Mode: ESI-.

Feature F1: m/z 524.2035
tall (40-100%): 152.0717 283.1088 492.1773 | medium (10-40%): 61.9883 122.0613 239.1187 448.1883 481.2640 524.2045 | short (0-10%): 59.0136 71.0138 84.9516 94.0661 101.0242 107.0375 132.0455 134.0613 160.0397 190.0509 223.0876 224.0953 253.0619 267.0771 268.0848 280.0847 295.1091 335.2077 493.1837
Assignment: Composition C27H30N3O8-; not identified further. Class: Tetrapyrroles and derivatives. Energy setting: 27.5.
Assigned peaks: 59.0136 C2H3O2-; 122.0613 C7H8NO-; 132.0455 C8H6NO-; 152.0717 C8H10NO2-; 190.0509 C10H8NO3-; 223.0876 C14H11N2O-; 239.1187 C15H15N2O-; 283.1088 C16H15N2O3-; 295.1091 C17H15N2O3-; 448.1883 C25H26N3O5- loss of C2H4O3; 492.1773 C26H26N3O7- loss of CH4O; 524.2045 precursor

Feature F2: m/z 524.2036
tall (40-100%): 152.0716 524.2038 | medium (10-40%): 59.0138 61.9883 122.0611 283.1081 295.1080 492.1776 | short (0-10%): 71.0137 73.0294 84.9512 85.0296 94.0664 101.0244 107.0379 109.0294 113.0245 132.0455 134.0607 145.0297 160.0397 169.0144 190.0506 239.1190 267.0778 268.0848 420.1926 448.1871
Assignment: Composition C27H30N3O8-; not identified further. Class: Tetrapyrroles and derivatives. Energy setting: 27.5.
Assigned peaks: 59.0138 C2H3O2-; 71.0137 C3H3O2-; 73.0294 C3H5O2-; 85.0296 C4H5O2-; 94.0664 C6H8N-; 101.0244 C4H5O3-; 107.0379 C6H5NO-•; 109.0294 C6H5O2-; 113.0245 C5H5O3-; 122.0611 C7H8NO-; 132.0455 C8H6NO-; 134.0607 C8H8NO-; 145.0297 C9H5O2-; 152.0716 C8H10NO2-; 160.0397 C9H6NO2-; 169.0144 C7H5O5-; 190.0506 C10H8NO3-; 239.1190 C15H15N2O-; 267.0778 C15H11N2O3-; 283.1081 C16H15N2O3-; 295.1080 C17H15N2O3-; 420.1926 C24H26N3O4- loss of C3H4O4; 448.1871 C25H26N3O5- loss of C2H4O3; 492.1776 C26H26N3O7- loss of CH4O; 524.2038 precursor

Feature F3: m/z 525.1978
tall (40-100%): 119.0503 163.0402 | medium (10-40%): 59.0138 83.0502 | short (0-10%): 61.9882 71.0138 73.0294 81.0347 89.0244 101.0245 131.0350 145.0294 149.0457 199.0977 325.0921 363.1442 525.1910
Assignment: Likely formula C25H34O12 ([M-H]-, ion C25H33O12-). Energy setting: 27.5.
Assigned peaks: 59.0138 C2H3O2-; 71.0138 C3H3O2-; 73.0294 C3H5O2-; 83.0502 C5H7O-; 89.0244 C3H5O3-; 101.0245 C4H5O3-; 119.0503 C8H7O-; 145.0294 C9H5O2-; 149.0457 C5H9O5-; 163.0402 C9H7O3-; 199.0977 C10H15O4-; 325.0921 C15H17O8-; 363.1442 C19H23O7- loss of C6H10O5

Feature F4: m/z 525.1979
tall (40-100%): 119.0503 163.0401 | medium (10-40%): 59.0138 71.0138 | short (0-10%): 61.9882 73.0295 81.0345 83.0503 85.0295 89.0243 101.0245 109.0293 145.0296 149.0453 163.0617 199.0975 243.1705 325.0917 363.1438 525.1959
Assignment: Likely formula C25H34O12 ([M-H]-, ion C25H33O12-). Energy setting: 27.5.
Assigned peaks: 59.0138 C2H3O2-; 71.0138 C3H3O2-; 73.0295 C3H5O2-; 81.0345 C5H5O-; 83.0503 C5H7O-; 85.0295 C4H5O2-; 89.0243 C3H5O3-; 101.0245 C4H5O3-; 119.0503 C8H7O-; 163.0401 C9H7O3-; 163.0617 C6H11O5-; 199.0975 C10H15O4-; 363.1438 C19H23O7- loss of C6H10O5; 525.1959 precursor

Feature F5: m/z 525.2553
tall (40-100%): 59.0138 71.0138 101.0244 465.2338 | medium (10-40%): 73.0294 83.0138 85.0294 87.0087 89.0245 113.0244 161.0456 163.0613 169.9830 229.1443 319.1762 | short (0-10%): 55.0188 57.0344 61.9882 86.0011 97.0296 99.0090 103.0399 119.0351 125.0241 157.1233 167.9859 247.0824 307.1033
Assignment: Composition C23H41O13-; not identified further. Energy setting: 27.5.
Assigned peaks: 57.0344 C3H5O-; 59.0138 C2H3O2-; 71.0138 C3H3O2-; 73.0294 C3H5O2-; 83.0138 C4H3O2-; 85.0294 C4H5O2-; 87.0087 C3H3O3-; 89.0245 C3H5O3-; 97.0296 C5H5O2-; 99.0090 C4H3O3-; 101.0244 C4H5O3-; 103.0399 C4H7O3-; 113.0244 C5H5O3-; 119.0351 C4H7O4-; 125.0241 C6H5O3-; 157.1233 C9H17O2-; 161.0456 C6H9O5-; 163.0613 C6H11O5-; 229.1443 C12H21O4-; 247.0824 C10H15O7-; 307.1033 C12H19O9-; 319.1762 C15H27O7-; 465.2338 C21H37O11- loss of C2H4O2

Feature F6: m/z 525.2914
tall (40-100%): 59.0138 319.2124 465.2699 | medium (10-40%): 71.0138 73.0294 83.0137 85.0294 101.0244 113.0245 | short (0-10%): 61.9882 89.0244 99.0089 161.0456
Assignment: Composition C24H45O12-; not identified further. Class: Fatty Acyls. Energy setting: 27.5.
Assigned peaks: 59.0138 C2H3O2-; 71.0138 C3H3O2-; 73.0294 C3H5O2-; 83.0137 C4H3O2-; 85.0294 C4H5O2-; 89.0244 C3H5O3-; 99.0089 C4H3O3-; 101.0244 C4H5O3-; 113.0245 C5H5O3-; 161.0456 C6H9O5-; 319.2124 C16H31O6-; 465.2699 C22H41O10- loss of C2H4O2

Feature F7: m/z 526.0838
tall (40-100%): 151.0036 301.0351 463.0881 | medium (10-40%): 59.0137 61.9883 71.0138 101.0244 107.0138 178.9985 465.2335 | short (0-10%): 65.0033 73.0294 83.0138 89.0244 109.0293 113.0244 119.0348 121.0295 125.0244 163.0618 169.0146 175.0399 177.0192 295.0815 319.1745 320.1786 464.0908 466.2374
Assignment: The ion is best explained as C21H20NO15-. Energy setting: 27.5.
Assigned peaks: 59.0137 C2H3O2-; 71.0138 C3H3O2-; 73.0294 C3H5O2-; 83.0138 C4H3O2-; 89.0244 C3H5O3-; 101.0244 C4H5O3-; 109.0293 C6H5O2-; 121.0295 C7H5O2-; 125.0244 C6H5O3-; 163.0618 C6H11O5-; 169.0146 C7H5O5-; 177.0192 C9H5O4-; 295.0815 C14H15O7-; 301.0351 C15H9O7-

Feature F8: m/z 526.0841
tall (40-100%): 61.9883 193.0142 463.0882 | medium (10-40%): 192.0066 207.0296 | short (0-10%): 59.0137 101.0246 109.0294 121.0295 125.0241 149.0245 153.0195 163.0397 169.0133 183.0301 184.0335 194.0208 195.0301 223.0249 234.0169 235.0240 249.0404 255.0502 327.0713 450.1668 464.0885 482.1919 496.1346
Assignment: Level 4: C21H20NO15-. Energy setting: 27.5.
Assigned peaks: 59.0137 C2H3O2-; 109.0294 C6H5O2-; 121.0295 C7H5O2-; 125.0241 C6H5O3-; 149.0245 C8H5O3-; 153.0195 C7H5O4-; 183.0301 C8H7O5-; 193.0142 C9H5O5-; 195.0301 C9H7O5-; 207.0296 C10H7O5-; 223.0249 C10H7O6-; 235.0240 C11H7O6-

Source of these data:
Species named by the depositors: Bergenia purpurascens
Mass spectrometer: Q Exactive
Title: Reference metabolome of Bergenia purpurascens, several tissues, redundant spectra removed
